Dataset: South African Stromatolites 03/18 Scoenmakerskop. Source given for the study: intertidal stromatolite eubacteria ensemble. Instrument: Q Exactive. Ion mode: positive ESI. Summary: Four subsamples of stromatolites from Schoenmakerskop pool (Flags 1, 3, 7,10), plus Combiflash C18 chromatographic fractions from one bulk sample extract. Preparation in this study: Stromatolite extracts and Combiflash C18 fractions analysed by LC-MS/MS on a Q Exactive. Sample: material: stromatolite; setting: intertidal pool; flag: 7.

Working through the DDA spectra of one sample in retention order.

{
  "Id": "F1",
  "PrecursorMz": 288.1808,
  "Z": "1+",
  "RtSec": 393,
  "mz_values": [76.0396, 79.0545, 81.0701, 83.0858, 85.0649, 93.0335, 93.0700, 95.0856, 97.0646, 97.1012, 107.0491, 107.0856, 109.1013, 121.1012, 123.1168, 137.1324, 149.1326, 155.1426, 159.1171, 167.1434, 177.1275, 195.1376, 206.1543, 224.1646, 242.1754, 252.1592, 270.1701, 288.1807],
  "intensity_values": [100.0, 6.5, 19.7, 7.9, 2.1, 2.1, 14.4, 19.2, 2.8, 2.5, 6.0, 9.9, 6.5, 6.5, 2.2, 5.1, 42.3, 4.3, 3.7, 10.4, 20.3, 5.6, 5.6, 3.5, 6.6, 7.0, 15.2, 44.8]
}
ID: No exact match. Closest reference: 3-hydroxyundecanoyl glycine, CCCCCCCCC(O)CC(=O)NCC(=O)O ([M+H]+ 260.1856), shifted by +27.9949 (+CO). 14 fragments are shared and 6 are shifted. Formula C14H25NO5, [M+H]+. The scaffold is a hypothesis.
Peak assignments: 76.0396 C2H6NO2+; 79.0545 C6H7+; 81.0701 C6H9+; 83.0858 C6H11+; 85.0649 C5H9O+; 93.0700 C7H9+ (C7H17NO5 lost); 95.0856 C7H11+ (C7H15NO5 lost); 97.0646 C6H9O+ (C8H17NO4 lost); 97.1012 C7H13+ (C7H13NO5 lost); 107.0491 C7H7O+ (C7H19NO4 lost); 107.0856 C8H11+ (C6H15NO5 lost); 109.1013 C8H13+ (C6H13NO5 lost); 121.1012 C9H13+ (C5H13NO5 lost); 123.1168 C9H15+ (C5H11NO5 lost); 149.1326 C11H17+ (C3H9NO5 lost); 167.1434 C11H19O+ (C3H7NO4 lost); 177.1275 C12H17O+ (C2H9NO4 lost); 195.1376 C12H19O2+ (C2H7NO3 lost); 224.1646 C13H22NO2+ (CH2O2 + H2O lost); 242.1754 C13H24NO3+ (CH2O2 lost); 270.1701 C14H24NO4+ (H2O lost); 288.1807 C14H26NO5+ precursor

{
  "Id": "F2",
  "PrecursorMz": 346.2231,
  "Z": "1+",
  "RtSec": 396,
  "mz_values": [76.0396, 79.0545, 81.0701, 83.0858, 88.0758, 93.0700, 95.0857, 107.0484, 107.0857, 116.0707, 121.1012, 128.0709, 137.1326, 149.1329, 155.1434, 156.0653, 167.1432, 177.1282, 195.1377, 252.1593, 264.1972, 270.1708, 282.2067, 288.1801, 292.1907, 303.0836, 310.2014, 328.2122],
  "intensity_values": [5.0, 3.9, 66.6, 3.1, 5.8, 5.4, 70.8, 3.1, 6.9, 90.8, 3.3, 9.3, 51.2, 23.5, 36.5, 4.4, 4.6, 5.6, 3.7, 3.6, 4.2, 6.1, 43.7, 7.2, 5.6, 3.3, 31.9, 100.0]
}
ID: C17H32NO6+; most likely C17H31NO6 as [M+H]+. No structure assigned. (p = 0.83).
Peak assignments: 76.0396 C2H6NO2+; 81.0701 C6H9+; 88.0758 C4H10NO+; 93.0700 C7H9+; 95.0857 C7H11+; 107.0857 C8H11+; 116.0707 C5H10NO2+; 128.0709 C6H10NO2+; 137.1326 C10H17+; 149.1329 C11H17+ (C6H15NO6 lost); 155.1434 C10H19O+ (C7H13NO5 lost); 156.0653 C7H10NO3+ (C10H22O3 lost); 167.1432 C11H19O+ (C6H13NO5 lost); 177.1282 C12H17O+ (C5H15NO5 lost); 270.1708 C14H24NO4+ (C3H8O2 lost); 282.2067 C16H28NO3+ (CH2O2 + H2O lost); 288.1801 C14H26NO5+ (C3H6O lost); 292.1907 C17H26NO3+ (3 H2O lost); 310.2014 C17H28NO4+ (2 H2O lost); 328.2122 C17H30NO5+ (H2O lost)

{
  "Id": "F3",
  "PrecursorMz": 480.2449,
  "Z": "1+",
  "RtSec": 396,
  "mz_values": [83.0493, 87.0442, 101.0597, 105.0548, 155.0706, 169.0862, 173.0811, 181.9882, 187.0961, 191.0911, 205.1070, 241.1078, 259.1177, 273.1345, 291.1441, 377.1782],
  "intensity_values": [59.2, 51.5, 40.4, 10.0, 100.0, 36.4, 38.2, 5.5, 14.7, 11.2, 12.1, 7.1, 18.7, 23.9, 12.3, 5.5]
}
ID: C21H38NO11+; most likely C21H34O11 as [M+NH4]+. No structure assigned. (p = 1.00).
Peak assignments: 83.0493 C5H7O+; 87.0442 C4H7O2+; 101.0597 C5H9O2+; 105.0548 C4H9O3+; 155.0706 C8H11O3+; 169.0862 C9H13O3+; 173.0811 C8H13O4+; 187.0961 C9H15O4+; 191.0911 C8H15O5+; 205.1070 C9H17O5+; 241.1078 C12H17O5+; 259.1177 C12H19O6+; 273.1345 C13H21O6+; 291.1441 C13H23O7+ (C8H15NO4 lost)

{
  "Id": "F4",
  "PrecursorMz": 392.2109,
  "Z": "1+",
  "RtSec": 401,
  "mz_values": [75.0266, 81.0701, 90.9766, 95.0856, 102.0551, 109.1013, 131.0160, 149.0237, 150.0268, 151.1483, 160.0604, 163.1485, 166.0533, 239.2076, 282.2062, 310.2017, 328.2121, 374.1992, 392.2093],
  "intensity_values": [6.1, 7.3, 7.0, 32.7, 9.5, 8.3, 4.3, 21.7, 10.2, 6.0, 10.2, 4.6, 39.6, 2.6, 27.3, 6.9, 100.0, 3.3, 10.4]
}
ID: C18H34NO6S+; most likely C18H33NO6S as [M+H]+. No structure assigned. (p = 0.99).
Peak assignments: 75.0266 C3H7S+; 81.0701 C6H9+; 95.0856 C7H11+; 102.0551 C4H8NO2+; 109.1013 C8H13+; 131.0160 C5H7O2S+; 149.0237 C8H5O3+; 151.1483 C11H19+; 160.0604 C6H10NO4+; 163.1485 C12H19+; 166.0533 C5H12NO3S+; 282.2062 C16H28NO3+ (C2H6O3S lost); 310.2017 C17H28NO4+ (CH6O2S lost); 328.2121 C17H30NO5+ (CH4OS lost); 392.2093 C18H34NO6S+ precursor

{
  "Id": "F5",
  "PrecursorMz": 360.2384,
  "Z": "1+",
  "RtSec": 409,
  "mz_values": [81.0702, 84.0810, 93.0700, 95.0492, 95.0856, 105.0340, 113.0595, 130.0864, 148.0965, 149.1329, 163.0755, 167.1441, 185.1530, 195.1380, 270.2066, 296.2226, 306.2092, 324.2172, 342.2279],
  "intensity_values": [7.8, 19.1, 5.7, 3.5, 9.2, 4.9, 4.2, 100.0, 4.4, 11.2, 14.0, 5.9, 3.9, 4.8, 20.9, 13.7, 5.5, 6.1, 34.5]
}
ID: C18H34NO6+; most likely C18H33NO6 as [M+H]+. No structure assigned. Class: Carboxylic acids and derivatives. (p = 0.89).
Peak assignments: 81.0702 C6H9+; 84.0810 C5H10N+; 93.0700 C7H9+; 95.0856 C7H11+; 105.0340 C7H5O+; 113.0595 C6H9O2+; 130.0864 C6H12NO2+; 148.0965 C6H14NO3+; 149.1329 C11H17+; 163.0755 C10H11O2+ (C8H23NO4 lost); 167.1441 C11H19O+ (C7H15NO5 lost); 195.1380 C12H19O2+ (C6H15NO4 lost); 270.2066 C15H28NO3+ (C3H6O3 lost); 296.2226 C17H30NO3+ (CH2O2 + H2O lost); 324.2172 C18H30NO4+ (2 H2O lost); 342.2279 C18H32NO5+ (H2O lost)

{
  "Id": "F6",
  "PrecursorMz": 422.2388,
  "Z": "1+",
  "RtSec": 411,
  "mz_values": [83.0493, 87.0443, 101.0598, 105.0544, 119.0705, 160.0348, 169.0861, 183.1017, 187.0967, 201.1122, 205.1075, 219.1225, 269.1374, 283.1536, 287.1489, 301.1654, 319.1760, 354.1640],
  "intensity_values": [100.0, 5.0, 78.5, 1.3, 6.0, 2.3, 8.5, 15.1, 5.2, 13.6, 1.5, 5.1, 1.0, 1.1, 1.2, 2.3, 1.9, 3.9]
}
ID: C19H36NO9+; most likely C19H32O9 as [M+NH4]+. No structure assigned. (p = 0.98).
Peak assignments: 83.0493 C5H7O+; 87.0443 C4H7O2+; 101.0598 C5H9O2+; 119.0705 C5H11O3+; 169.0861 C9H13O3+; 183.1017 C10H15O3+; 187.0967 C9H15O4+; 201.1122 C10H17O4+; 219.1225 C10H19O5+

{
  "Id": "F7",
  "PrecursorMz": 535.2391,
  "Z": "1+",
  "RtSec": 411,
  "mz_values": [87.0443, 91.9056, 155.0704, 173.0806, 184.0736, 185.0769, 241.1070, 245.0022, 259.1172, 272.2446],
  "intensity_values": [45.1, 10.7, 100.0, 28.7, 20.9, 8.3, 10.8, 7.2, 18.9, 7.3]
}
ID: Composition C24H39O13+; not identified further. Class: Carboxylic acids and derivatives. (p = 1.00).
Peak assignments: 87.0443 C4H7O2+; 155.0704 C8H11O3+; 173.0806 C8H13O4+; 184.0736 C9H12O4+•; 241.1070 C12H17O5+; 259.1172 C12H19O6+

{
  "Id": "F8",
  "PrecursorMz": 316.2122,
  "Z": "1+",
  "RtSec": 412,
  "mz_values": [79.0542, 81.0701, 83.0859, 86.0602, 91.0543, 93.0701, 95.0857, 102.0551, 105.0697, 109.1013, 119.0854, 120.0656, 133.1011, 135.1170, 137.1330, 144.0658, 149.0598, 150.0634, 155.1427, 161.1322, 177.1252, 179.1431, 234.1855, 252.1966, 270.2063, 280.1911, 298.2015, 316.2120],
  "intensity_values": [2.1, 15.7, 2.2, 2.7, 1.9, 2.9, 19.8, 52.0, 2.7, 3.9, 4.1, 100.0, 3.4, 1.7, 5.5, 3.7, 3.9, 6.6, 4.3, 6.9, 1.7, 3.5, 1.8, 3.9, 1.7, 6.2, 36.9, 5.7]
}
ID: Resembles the [M+H]+ spectrum of 3-hydroxydecanoyl threonine (CCCCCCCC(O)CC(=O)NC(C(=O)O)C(C)O, m/z 290.1962); the precursor differs by +C2H2. (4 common, 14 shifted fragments) So [M+H]+ of C16H29NO5. Probably C2H2 more (two carbons and a double bond); the site is not known. The formula is firmer than the structure.
Peak assignments: 79.0542 C6H7+; 81.0701 C6H9+; 83.0859 C6H11+; 93.0701 C7H9+; 95.0857 C7H11+; 102.0551 C4H8NO2+; 105.0697 C8H9+; 109.1013 C8H13+; 119.0854 C9H11+ (C7H19NO5 lost); 120.0656 C4H10NO3+ (C12H20O2 lost); 133.1011 C10H13+ (C6H17NO5 lost); 135.1170 C10H15+ (C6H15NO5 lost); 137.1330 C10H17+ (C6H13NO5 lost); 144.0658 C6H10NO3+ (C10H20O2 lost); 161.1322 C12H17+ (C4H13NO5 lost); 179.1431 C12H19O+ (C4H11NO4 lost); 252.1966 C15H26NO2+ (CH2O2 + H2O lost); 270.2063 C15H28NO3+ (CH2O2 lost); 280.1911 C16H26NO3+ (2 H2O lost); 298.2015 C16H28NO4+ (H2O lost); 316.2120 C16H30NO5+ precursor

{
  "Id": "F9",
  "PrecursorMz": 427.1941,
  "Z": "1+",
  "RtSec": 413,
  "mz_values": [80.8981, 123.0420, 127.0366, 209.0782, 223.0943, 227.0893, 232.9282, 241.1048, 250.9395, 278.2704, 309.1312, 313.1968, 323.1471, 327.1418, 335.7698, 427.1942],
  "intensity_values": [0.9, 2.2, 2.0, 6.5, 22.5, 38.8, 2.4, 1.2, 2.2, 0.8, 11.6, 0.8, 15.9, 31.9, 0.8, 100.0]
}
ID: C19H32NaO9+; most likely C19H32O9 as [M+Na]+. No structure assigned. (p = 0.96).
Peak assignments: 123.0420 C5H8NaO2+; 127.0366 C4H8NaO3+; 209.0782 C9H14NaO4+; 223.0943 C10H16NaO4+; 227.0893 C9H16NaO5+; 309.1312 C14H22NaO6+ (C5H10O3 lost); 323.1471 C15H24NaO6+ (C4H8O3 lost); 327.1418 C14H24NaO7+ (C5H8O2 lost); 427.1942 C19H32NaO9+ precursor

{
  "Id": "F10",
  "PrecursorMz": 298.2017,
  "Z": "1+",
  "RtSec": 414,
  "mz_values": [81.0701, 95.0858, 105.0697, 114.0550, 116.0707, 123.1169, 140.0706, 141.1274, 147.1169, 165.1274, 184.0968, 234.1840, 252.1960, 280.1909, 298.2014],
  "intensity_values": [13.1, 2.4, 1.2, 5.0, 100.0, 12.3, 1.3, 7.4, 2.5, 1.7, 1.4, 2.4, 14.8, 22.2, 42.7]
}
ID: Level 3: related to the [M+H]+ ion of 3-hydroxydecanoyl proline, CCCCCCCC(O)CC(=O)N1CCCC1C(=O)O, with +C (+12.0000 Da). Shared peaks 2, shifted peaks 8. Formula C16H27NO4, [M+H]+. The formula is firmer than the structure. Possibly an in-source product of F8.
Peak assignments: 81.0701 C6H9+; 95.0858 C7H11+; 105.0697 C8H9+ (C8H19NO4 lost); 114.0550 C5H8NO2+ (C11H20O2 lost); 116.0707 C5H10NO2+ (C11H18O2 lost); 123.1169 C9H15+ (C7H13NO4 lost); 140.0706 C7H10NO2+ (C9H18O2 lost); 147.1169 C11H15+ (C5H13NO4 lost); 165.1274 C11H17O+ (C5H11NO3 lost); 252.1960 C15H26NO2+ (CH2O2 lost); 280.1909 C16H26NO3+ (H2O lost); 298.2014 C16H28NO4+ precursor

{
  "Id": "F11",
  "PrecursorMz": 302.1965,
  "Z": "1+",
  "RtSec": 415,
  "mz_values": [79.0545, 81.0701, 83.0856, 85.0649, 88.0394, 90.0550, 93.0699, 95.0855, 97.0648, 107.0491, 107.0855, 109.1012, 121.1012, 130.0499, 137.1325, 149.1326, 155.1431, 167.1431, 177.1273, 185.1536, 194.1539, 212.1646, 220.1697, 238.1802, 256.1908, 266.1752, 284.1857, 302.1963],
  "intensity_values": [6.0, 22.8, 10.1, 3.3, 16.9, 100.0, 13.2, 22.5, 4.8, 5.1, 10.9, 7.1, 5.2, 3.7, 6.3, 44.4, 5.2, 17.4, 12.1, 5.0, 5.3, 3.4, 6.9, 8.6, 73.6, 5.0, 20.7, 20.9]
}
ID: C15H28NO5+; most likely C15H27NO5 as [M+H]+. No structure assigned. (p = 0.97).
Peak assignments: 79.0545 C6H7+; 81.0701 C6H9+; 83.0856 C6H11+; 88.0394 C3H6NO2+; 90.0550 C3H8NO2+; 93.0699 C7H9+; 95.0855 C7H11+; 97.0648 C6H9O+; 107.0491 C7H7O+ (C8H21NO4 lost); 107.0855 C8H11+ (C7H17NO5 lost); 109.1012 C8H13+ (C7H15NO5 lost); 121.1012 C9H13+ (C6H15NO5 lost); 137.1325 C10H17+ (C5H11NO5 lost); 149.1326 C11H17+ (C4H11NO5 lost); 155.1431 C10H19O+ (C5H9NO4 lost); 167.1431 C11H19O+ (C4H9NO4 lost); 177.1273 C12H17O+ (C3H11NO4 lost); 185.1536 C11H21O2+ (C4H7NO3 lost); 194.1539 C12H20NO+ (C3H8O4 lost); 220.1697 C14H22NO+ (CH6O4 lost); 238.1802 C14H24NO2+ (CH2O2 + H2O lost); 256.1908 C14H26NO3+ (CH2O2 lost); 266.1752 C15H24NO3+ (2 H2O lost); 284.1857 C15H26NO4+ (H2O lost); 302.1963 C15H28NO5+ precursor

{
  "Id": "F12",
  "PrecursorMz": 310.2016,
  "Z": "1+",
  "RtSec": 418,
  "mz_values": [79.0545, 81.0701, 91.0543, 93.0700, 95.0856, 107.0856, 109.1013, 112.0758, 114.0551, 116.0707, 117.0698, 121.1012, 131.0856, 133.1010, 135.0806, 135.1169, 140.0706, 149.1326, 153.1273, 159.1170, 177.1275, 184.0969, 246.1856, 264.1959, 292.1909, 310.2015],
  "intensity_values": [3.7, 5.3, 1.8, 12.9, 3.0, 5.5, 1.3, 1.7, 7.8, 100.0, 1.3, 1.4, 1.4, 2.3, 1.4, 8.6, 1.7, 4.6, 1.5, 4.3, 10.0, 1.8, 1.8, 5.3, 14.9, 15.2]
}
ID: Composition C17H28NO4+; not identified further. (p = 1.00).
Peak assignments: 81.0701 C6H9+; 93.0700 C7H9+; 107.0856 C8H11+; 114.0551 C5H8NO2+ (C12H20O2 lost); 116.0707 C5H10NO2+ (C12H18O2 lost); 135.1169 C10H15+ (C7H13NO4 lost); 149.1326 C11H17+ (C6H11NO4 lost); 159.1170 C12H15+ (C5H13NO4 lost); 177.1275 C12H17O+ (C5H11NO3 lost); 264.1959 C16H26NO2+ (CH2O2 lost); 292.1909 C17H26NO3+ (H2O lost); 310.2015 C17H28NO4+ precursor

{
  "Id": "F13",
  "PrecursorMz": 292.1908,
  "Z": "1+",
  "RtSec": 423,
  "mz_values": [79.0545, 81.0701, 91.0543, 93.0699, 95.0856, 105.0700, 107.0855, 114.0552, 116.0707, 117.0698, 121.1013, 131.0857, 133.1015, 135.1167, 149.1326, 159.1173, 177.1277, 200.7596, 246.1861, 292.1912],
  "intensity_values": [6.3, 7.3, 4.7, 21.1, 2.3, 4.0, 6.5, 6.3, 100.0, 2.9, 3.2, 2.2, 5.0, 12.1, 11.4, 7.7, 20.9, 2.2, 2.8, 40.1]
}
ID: Composition C17H26NO3+; not identified further. (p = 1.00).
Peak assignments: 79.0545 C6H7+; 81.0701 C6H9+; 91.0543 C7H7+; 93.0699 C7H9+ (C10H17NO3 lost); 107.0855 C8H11+ (C9H15NO3 lost); 114.0552 C5H8NO2+ (C12H18O lost); 116.0707 C5H10NO2+ (C12H16O lost); 133.1015 C10H13+ (C7H13NO3 lost); 135.1167 C10H15+ (C7H11NO3 lost); 149.1326 C11H17+ (C6H9NO3 lost); 159.1173 C12H15+ (C5H11NO3 lost); 177.1277 C12H17O+ (C5H9NO2 lost); 292.1912 C17H26NO3+ precursor

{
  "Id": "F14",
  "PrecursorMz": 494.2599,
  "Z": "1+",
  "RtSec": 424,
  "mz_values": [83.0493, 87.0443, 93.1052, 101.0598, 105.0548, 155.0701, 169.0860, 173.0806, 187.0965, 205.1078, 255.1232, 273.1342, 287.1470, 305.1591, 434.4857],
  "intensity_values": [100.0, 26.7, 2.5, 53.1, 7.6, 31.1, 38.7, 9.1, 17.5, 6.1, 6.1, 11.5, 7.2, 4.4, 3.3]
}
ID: C22H40NO11+; most likely C22H36O11 as [M+NH4]+. No structure assigned. (p = 0.99).
Peak assignments: 83.0493 C5H7O+; 87.0443 C4H7O2+; 101.0598 C5H9O2+; 105.0548 C4H9O3+; 155.0701 C8H11O3+; 169.0860 C9H13O3+; 173.0806 C8H13O4+; 187.0965 C9H15O4+; 205.1078 C9H17O5+; 255.1232 C13H19O5+; 273.1342 C13H21O6+; 305.1591 C14H25O7+ (C8H15NO4 lost)

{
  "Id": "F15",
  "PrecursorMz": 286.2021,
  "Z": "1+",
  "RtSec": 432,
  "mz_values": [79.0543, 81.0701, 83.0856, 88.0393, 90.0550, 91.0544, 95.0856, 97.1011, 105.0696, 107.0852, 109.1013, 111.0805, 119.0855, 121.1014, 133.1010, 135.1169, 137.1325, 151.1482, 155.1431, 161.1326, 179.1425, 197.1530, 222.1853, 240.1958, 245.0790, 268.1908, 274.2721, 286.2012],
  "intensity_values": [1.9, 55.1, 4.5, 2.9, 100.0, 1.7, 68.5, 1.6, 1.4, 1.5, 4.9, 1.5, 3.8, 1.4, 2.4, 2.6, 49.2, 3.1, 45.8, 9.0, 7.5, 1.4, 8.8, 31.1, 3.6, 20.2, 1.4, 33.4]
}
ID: Composition C15H28NO4+; not identified further. (p = 1.00).
Peak assignments: 81.0701 C6H9+; 83.0856 C6H11+; 90.0550 C3H8NO2+ (C12H20O2 lost); 95.0856 C7H11+ (C8H17NO4 lost); 109.1013 C8H13+ (C7H15NO4 lost); 137.1325 C10H17+ (C5H11NO4 lost); 155.1431 C10H19O+ (C5H9NO3 lost); 161.1326 C12H17+ (C3H11NO4 lost); 179.1425 C12H19O+ (C3H9NO3 lost); 222.1853 C14H24NO+ (CH2O2 + H2O lost); 240.1958 C14H26NO2+ (CH2O2 lost); 268.1908 C15H26NO3+ (H2O lost); 286.2012 C15H28NO4+ precursor

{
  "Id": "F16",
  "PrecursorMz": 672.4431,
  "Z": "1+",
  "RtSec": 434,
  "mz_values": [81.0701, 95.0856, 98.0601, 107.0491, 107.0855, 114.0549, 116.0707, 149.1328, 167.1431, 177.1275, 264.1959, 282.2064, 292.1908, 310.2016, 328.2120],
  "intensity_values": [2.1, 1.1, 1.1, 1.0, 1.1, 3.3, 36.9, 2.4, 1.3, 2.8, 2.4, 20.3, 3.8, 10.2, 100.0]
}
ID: Composition C34H62N3O10+; not identified further. Another ion of the same compound would help confirm this. (p = 0.95).
Peak assignments: 116.0707 C5H10NO2+; 282.2064 C16H28NO3+; 310.2016 C17H28NO4+; 328.2120 C17H30NO5+

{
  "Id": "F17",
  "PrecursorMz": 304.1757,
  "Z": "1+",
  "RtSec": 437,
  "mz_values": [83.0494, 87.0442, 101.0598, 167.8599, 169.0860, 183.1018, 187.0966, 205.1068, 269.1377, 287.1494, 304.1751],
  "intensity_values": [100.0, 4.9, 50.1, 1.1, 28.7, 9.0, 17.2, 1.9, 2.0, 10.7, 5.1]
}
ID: Composition C14H26NO6+; not identified further. (p = 1.00).
Peak assignments: 83.0494 C5H7O+; 87.0442 C4H7O2+; 101.0598 C5H9O2+; 169.0860 C9H13O3+ (C5H13NO3 lost); 183.1018 C10H15O3+ (C4H11NO3 lost); 187.0966 C9H15O4+ (C5H11NO2 lost); 287.1494 C14H23O6+ (NH3 lost); 304.1751 C14H26NO6+ precursor

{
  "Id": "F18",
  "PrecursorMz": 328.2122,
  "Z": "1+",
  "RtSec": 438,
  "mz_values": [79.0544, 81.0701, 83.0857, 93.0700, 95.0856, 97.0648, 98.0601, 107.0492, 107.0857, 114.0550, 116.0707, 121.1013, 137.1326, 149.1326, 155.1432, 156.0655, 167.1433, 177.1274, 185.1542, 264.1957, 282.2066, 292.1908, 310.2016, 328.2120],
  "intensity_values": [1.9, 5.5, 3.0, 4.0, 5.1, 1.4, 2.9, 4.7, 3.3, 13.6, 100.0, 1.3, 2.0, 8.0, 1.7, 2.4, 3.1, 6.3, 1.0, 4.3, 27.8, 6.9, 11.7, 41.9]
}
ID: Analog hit: 3-hydroxyundecanoyl proline | CCCCCCCCC(O)CC(=O)N1CCCC1C(=O)O | [M+H]+ | delta +27.9949 | +CO. (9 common, 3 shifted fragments) That gives C17H29NO5 ([M+H]+). The formula is firmer than the structure. May be an in-source fragment of F16.
Peak assignments: 79.0544 C6H7+; 81.0701 C6H9+; 83.0857 C6H11+; 93.0700 C7H9+; 95.0856 C7H11+; 97.0648 C6H9O+; 98.0601 C5H8NO+; 107.0492 C7H7O+; 107.0857 C8H11+; 114.0550 C5H8NO2+; 116.0707 C5H10NO2+; 121.1013 C9H13+; 149.1326 C11H17+ (C6H13NO5 lost); 167.1433 C11H19O+ (C6H11NO4 lost); 177.1274 C12H17O+ (C5H13NO4 lost); 264.1957 C16H26NO2+ (CH2O2 + H2O lost); 282.2066 C16H28NO3+ (CH2O2 lost); 310.2016 C17H28NO4+ (H2O lost); 328.2120 C17H30NO5+ precursor

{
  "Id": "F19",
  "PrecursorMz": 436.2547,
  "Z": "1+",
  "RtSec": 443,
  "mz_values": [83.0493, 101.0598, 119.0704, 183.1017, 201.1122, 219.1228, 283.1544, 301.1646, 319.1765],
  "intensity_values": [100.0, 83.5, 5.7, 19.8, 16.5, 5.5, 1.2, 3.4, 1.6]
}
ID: C20H38NO9+; most likely C20H34O9 as [M+NH4]+. No structure assigned. (p = 0.99).
Peak assignments: 83.0493 C5H7O+; 101.0598 C5H9O2+; 119.0704 C5H11O3+; 183.1017 C10H15O3+; 201.1122 C10H17O4+; 219.1228 C10H19O5+

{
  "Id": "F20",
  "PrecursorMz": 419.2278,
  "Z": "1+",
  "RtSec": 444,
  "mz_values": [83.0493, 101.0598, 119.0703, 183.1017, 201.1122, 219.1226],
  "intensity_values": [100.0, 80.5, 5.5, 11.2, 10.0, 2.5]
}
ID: C20H35O9+; most likely C20H34O9 as [M+H]+. No structure assigned. Another ion of the same compound would help confirm this. (p = 0.92).
Peak assignments: 83.0493 C5H7O+; 101.0598 C5H9O2+; 119.0703 C5H11O3+; 183.1017 C10H15O3+; 201.1122 C10H17O4+

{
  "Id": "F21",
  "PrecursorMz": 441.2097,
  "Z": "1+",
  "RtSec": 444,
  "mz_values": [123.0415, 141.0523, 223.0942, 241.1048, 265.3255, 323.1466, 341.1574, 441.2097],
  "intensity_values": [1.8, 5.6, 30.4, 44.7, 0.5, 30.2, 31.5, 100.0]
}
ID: C20H34NaO9+; most likely C20H34O9 as [M+Na]+. No structure assigned. (p = 0.98).
Peak assignments: 123.0415 C5H8NaO2+; 141.0523 C5H10NaO3+; 223.0942 C10H16NaO4+; 241.1048 C10H18NaO5+; 323.1466 C15H24NaO6+ (C5H10O3 lost); 341.1574 C15H26NaO7+ (C5H8O2 lost); 441.2097 C20H34NaO9+ precursor

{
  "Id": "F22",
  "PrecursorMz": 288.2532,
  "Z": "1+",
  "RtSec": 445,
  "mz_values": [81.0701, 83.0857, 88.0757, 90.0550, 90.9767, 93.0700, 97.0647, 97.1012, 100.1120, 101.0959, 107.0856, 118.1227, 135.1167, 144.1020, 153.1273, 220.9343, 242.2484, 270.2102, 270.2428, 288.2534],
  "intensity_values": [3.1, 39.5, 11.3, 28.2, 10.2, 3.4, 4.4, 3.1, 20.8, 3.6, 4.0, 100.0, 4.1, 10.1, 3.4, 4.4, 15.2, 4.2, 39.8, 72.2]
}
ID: C16H34NO3+; most likely C16H33NO3 as [M+H]+. No structure assigned. (p = 0.97).
Peak assignments: 83.0857 C6H11+; 88.0757 C4H10NO+; 90.0550 C3H8NO2+ (C13H26O lost); 97.0647 C6H9O+ (C10H25NO2 lost); 100.1120 C6H14N+ (C10H20O3 lost); 107.0856 C8H11+ (C8H23NO3 lost); 118.1227 C6H16NO+ (C10H18O2 lost); 135.1167 C10H15+ (C6H19NO3 lost); 144.1020 C7H14NO2+ (C9H20O lost); 242.2484 C15H32NO+ (CH2O2 lost); 270.2428 C16H32NO2+ (H2O lost); 288.2534 C16H34NO3+ precursor
